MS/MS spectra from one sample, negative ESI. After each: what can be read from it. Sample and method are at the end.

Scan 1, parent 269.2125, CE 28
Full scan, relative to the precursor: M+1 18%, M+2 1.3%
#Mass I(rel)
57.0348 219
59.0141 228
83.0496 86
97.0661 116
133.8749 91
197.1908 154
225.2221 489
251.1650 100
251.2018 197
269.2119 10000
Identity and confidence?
Ion formula C16H29O3-; adduct and structure open. Class: Fatty Acyls. Estimated probability 1.00. It comes off at 0.0 min.
Peak assignments: 57.0348 C3H5O-; 59.0141 C2H3O2-; 83.0496 C5H7O-; 97.0661 C6H9O-; 197.1908 C13H25O- (loss of C3H4O2); 225.2221 C15H29O- (loss of CO2); 251.2018 C16H27O2- (loss of H2O); 269.2119 C16H29O3- precursor

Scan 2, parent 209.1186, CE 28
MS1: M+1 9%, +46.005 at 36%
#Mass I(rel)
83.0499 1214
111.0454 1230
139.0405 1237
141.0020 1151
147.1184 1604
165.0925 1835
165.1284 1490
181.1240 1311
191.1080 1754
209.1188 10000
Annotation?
Ion formula C12H17O3-; adduct and structure open. Estimated probability 1.00. It comes off at 0.0 min.
Peak assignments: 83.0499 C5H7O-; 111.0454 C6H7O2- (loss of C6H10O); 139.0405 C7H7O3- (loss of C5H10); 147.1184 C11H15- (loss of CH2O3); 165.0925 C10H13O2- (loss of C2H4O); 165.1284 C11H17O- (loss of CO2); 181.1240 C11H17O2- (loss of CO); 191.1080 C12H15O2- (loss of H2O); 209.1188 C12H17O3- precursor

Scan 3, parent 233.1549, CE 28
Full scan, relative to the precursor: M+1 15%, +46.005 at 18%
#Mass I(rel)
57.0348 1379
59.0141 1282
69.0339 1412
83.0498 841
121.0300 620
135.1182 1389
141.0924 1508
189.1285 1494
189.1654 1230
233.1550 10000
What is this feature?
Likely formula C15H22O2 ([M-H]-, ion C15H21O2-). Estimated probability 0.97. It comes off at 0.0 min.
Peak assignments: 57.0348 C3H5O-; 59.0141 C2H3O2-; 69.0339 C4H5O-; 83.0498 C5H7O-; 121.0300 C7H5O2-; 135.1182 C10H15- (loss of C5H6O2); 141.0924 C8H13O2- (loss of C7H8); 189.1285 C13H17O- (loss of C2H4O); 189.1654 C14H21- (loss of CO2); 233.1550 C15H21O2- precursor

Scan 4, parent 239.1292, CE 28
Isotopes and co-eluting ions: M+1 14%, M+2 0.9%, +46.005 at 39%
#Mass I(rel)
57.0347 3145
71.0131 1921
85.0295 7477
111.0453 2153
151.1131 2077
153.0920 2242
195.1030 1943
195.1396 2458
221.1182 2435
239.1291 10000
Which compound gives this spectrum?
Ion formula C13H19O4-; adduct and structure open. Estimated probability 1.00. It comes off at 0.0 min.
Peak assignments: 57.0347 C3H5O-; 71.0131 C3H3O2-; 85.0295 C4H5O2-; 111.0453 C6H7O2-; 151.1131 C10H15O- (loss of C3H4O3); 153.0920 C9H13O2- (loss of C4H6O2); 195.1030 C11H15O3- (loss of C2H4O); 195.1396 C12H19O2- (loss of CO2); 221.1182 C13H17O3- (loss of H2O); 239.1291 C13H19O4- precursor

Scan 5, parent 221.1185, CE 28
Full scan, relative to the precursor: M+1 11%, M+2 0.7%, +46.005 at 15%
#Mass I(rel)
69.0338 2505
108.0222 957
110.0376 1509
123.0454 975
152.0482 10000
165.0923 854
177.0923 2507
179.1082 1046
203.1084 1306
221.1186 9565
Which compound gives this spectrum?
Ion formula C13H17O3-; adduct and structure open. Estimated probability 1.00. It comes off at 0.1 min.
Peak assignments: 69.0338 C4H5O-; 110.0376 C6H6O2-•; 123.0454 C7H7O2- (loss of C6H10O); 152.0482 C8H8O3-•; 165.0923 C10H13O2- (loss of C3H4O); 177.0923 C11H13O2- (loss of C2H4O); 179.1082 C11H15O2- (loss of C2H2O); 203.1084 C13H15O2- (loss of H2O); 221.1186 C13H17O3- precursor

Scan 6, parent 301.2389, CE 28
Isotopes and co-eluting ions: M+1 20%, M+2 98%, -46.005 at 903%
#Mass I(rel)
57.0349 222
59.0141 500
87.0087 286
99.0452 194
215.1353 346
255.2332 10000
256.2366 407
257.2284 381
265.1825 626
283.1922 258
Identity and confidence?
Ion formula C17H33O4-; adduct and structure open. Estimated probability 1.00. It comes off at 0.1 min.
Peak assignments: 59.0141 C2H3O2-; 255.2332 C16H31O2- (loss of CH2O2)

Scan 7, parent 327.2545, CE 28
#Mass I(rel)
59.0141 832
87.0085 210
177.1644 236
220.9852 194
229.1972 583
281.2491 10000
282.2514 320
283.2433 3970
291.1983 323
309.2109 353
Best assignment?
Ion formula C19H35O4-; adduct and structure open. Class: Fatty Acyls. Estimated probability 1.00. It comes off at 0.1 min.
Peak assignments: 59.0141 C2H3O2-; 229.1972 C17H25- (loss of C2H10O4); 281.2491 C18H33O2- (loss of CH2O2)

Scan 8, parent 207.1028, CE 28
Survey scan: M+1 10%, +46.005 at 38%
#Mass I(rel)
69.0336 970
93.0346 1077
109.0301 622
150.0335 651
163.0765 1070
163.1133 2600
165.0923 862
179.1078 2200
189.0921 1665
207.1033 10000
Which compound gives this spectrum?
Ion formula C12H15O3-; adduct and structure open. Estimated probability 1.00. It comes off at 0.1 min.
Peak assignments: 93.0346 C6H5O-; 109.0301 C6H5O2- (loss of C6H10O); 163.0765 C10H11O2- (loss of C2H4O); 163.1133 C11H15O- (loss of CO2); 165.0923 C10H13O2- (loss of C2H2O); 179.1078 C11H15O2- (loss of CO); 189.0921 C12H13O2- (loss of H2O); 207.1033 C12H15O3- precursor

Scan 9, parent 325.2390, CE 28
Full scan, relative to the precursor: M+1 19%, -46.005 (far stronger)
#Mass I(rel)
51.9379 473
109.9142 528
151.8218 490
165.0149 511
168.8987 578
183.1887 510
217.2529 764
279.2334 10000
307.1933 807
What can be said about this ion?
Ion formula C19H33O4-; adduct and structure open. Estimated probability 0.99. It comes off at 0.1 min.
Peak assignments: 279.2334 C18H31O2- (loss of CH2O2)

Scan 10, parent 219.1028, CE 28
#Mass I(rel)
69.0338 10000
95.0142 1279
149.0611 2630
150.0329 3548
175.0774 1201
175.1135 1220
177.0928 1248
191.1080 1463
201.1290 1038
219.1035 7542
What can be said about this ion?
Ion formula C13H15O3-; adduct and structure open. Estimated probability 0.94. It comes off at 0.1 min.
Peak assignments: 69.0338 C4H5O-; 95.0142 C5H3O2-; 149.0611 C9H9O2- (loss of C4H6O); 150.0329 C8H6O3-•; 175.0774 C11H11O2- (loss of C2H4O); 175.1135 C12H15O- (loss of CO2); 177.0928 C11H13O2- (loss of C2H2O); 191.1080 C12H15O2- (loss of CO); 219.1035 C13H15O3- precursor

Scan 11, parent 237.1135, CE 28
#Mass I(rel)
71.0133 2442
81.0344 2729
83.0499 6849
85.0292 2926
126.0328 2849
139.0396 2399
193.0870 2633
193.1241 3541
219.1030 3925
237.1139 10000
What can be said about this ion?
Ion formula C13H17O4-; adduct and structure open. Estimated probability 0.96. It comes off at 0.1 min.
Peak assignments: 71.0133 C3H3O2-; 81.0344 C5H5O-; 83.0499 C5H7O-; 85.0292 C4H5O2-; 126.0328 C6H6O3-•; 139.0396 C7H7O3- (loss of C6H10O); 193.0870 C11H13O3- (loss of C2H4O); 193.1241 C12H17O2- (loss of CO2); 219.1030 C13H15O3- (loss of H2O); 237.1139 C13H17O4- precursor

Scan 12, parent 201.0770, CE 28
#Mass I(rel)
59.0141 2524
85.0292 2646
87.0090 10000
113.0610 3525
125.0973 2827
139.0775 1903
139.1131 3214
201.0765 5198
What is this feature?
Ion formula C9H13O5-; adduct and structure open. Estimated probability 1.00. It comes off at 0.1 min.
Peak assignments: 59.0141 C2H3O2-; 85.0292 C4H5O2-; 87.0090 C3H3O3-; 113.0610 C6H9O2- (loss of C3H4O3); 139.0775 C8H11O2- (loss of CH2O3); 201.0765 C9H13O5- precursor

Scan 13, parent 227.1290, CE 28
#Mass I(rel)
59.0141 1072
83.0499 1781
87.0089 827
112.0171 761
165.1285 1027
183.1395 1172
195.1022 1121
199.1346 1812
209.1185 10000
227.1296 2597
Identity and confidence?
Ion formula C12H19O4-; adduct and structure open. Estimated probability 1.00. It comes off at 0.1 min.
Peak assignments: 59.0141 C2H3O2-; 83.0499 C5H7O-; 87.0089 C3H3O3-; 165.1285 C11H17O- (loss of CH2O3); 183.1395 C11H19O2- (loss of CO2); 195.1022 C11H15O3- (loss of CH4O); 199.1346 C11H19O3- (loss of CO); 209.1185 C12H17O3- (loss of H2O); 227.1296 C12H19O4- precursor

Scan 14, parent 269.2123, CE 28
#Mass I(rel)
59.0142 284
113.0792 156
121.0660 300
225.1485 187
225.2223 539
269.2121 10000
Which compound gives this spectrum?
Ion formula C16H29O3-; adduct and structure open. Estimated probability 0.95. It comes off at 0.2 min.
Peak assignments: 59.0142 C2H3O2-; 121.0660 C8H9O-; 225.2223 C15H29O- (loss of CO2); 269.2121 C16H29O3- precursor
Possible structures for C16H30O3 [M-H]- (probability): 14% 3-oxopalmitic acid, CCCCCCCCCCCCCC(=O)CC(=O)O; 86% none of these

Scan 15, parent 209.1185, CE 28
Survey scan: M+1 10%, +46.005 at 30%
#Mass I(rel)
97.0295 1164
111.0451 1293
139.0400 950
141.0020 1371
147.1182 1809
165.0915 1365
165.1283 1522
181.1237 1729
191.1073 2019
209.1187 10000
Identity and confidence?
Ion formula C12H17O3-; adduct and structure open. Estimated probability 1.00. It comes off at 0.2 min.
Peak assignments: 97.0295 C5H5O2-; 111.0451 C6H7O2- (loss of C6H10O); 139.0400 C7H7O3- (loss of C5H10); 147.1182 C11H15- (loss of CH2O3); 165.0915 C10H13O2- (loss of C2H4O); 165.1283 C11H17O- (loss of CO2); 181.1237 C11H17O2- (loss of CO); 191.1073 C12H15O2- (loss of H2O); 209.1187 C12H17O3- precursor

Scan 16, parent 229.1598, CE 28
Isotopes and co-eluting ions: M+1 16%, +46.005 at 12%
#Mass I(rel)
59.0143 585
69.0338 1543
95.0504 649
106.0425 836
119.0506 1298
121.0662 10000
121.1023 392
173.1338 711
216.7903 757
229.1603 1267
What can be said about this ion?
Tentative composition C16H21O-. Estimated probability 0.51. It comes off at 0.2 min.
Peak assignments: 69.0338 C4H5O-; 95.0504 C6H7O-; 119.0506 C8H7O-; 121.0662 C8H9O-; 173.1338 C13H17- (loss of C3H4O); 229.1603 C16H21O- precursor

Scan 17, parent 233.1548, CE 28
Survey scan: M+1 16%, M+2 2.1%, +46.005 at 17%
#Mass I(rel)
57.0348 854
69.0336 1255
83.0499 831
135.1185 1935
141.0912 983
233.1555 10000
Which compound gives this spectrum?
Ion formula C15H21O2-; adduct and structure open. Estimated probability 0.97. It comes off at 0.2 min.
Peak assignments: 57.0348 C3H5O-; 83.0499 C5H7O-; 135.1185 C10H15- (loss of C5H6O2); 233.1555 C15H21O2- precursor
Possible structures for C15H22O2 [M-H]- (probability): 48% Artemisinic acid, C=C(C(=O)O)C1CCC(C)C2CCC(C)=CC12; 52% none of these

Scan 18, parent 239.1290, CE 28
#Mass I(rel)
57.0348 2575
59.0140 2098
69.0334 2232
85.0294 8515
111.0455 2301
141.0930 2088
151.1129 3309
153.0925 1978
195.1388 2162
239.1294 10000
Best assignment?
Ion formula C13H19O4-; adduct and structure open. Estimated probability 1.00. It comes off at 0.2 min.
Peak assignments: 57.0348 C3H5O-; 59.0140 C2H3O2-; 85.0294 C4H5O2-; 111.0455 C6H7O2-; 141.0930 C8H13O2- (loss of C5H6O2); 151.1129 C10H15O- (loss of C3H4O3); 153.0925 C9H13O2- (loss of C4H6O2); 195.1388 C12H19O2- (loss of CO2); 239.1294 C13H19O4- precursor

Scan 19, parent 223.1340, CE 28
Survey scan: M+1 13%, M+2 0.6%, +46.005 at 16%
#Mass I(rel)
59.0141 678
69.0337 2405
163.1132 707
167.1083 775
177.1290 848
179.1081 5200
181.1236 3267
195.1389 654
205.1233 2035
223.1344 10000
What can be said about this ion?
Ion formula C13H19O3-; adduct and structure open. Estimated probability 1.00. It comes off at 0.2 min.
Peak assignments: 59.0141 C2H3O2-; 69.0337 C4H5O-; 163.1132 C11H15O- (loss of C2H4O2); 167.1083 C10H15O2- (loss of C3H4O); 177.1290 C12H17O- (loss of CH2O2); 179.1081 C11H15O2- (loss of C2H4O); 181.1236 C11H17O2- (loss of C2H2O); 195.1389 C12H19O2- (loss of CO); 205.1233 C13H17O2- (loss of H2O); 223.1344 C13H19O3- precursor

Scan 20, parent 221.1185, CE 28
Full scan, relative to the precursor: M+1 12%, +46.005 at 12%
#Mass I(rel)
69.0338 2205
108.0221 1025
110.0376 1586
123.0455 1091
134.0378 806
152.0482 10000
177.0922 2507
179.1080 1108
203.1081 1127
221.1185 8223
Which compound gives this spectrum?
Ion formula C13H17O3-; adduct and structure open. Estimated probability 1.00. It comes off at 0.2 min.
Peak assignments: 69.0338 C4H5O-; 108.0221 C6H4O2-•; 110.0376 C6H6O2-•; 123.0455 C7H7O2- (loss of C6H10O); 152.0482 C8H8O3-•; 177.0922 C11H13O2- (loss of C2H4O); 179.1080 C11H15O2- (loss of C2H2O); 203.1081 C13H15O2- (loss of H2O); 221.1185 C13H17O3- precursor

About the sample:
Sample origin: Mus musculus
Instrument: Thermo Q Exactive HF hybrid Orbitrap
Material: liver
Medium: standard chow diet
Title: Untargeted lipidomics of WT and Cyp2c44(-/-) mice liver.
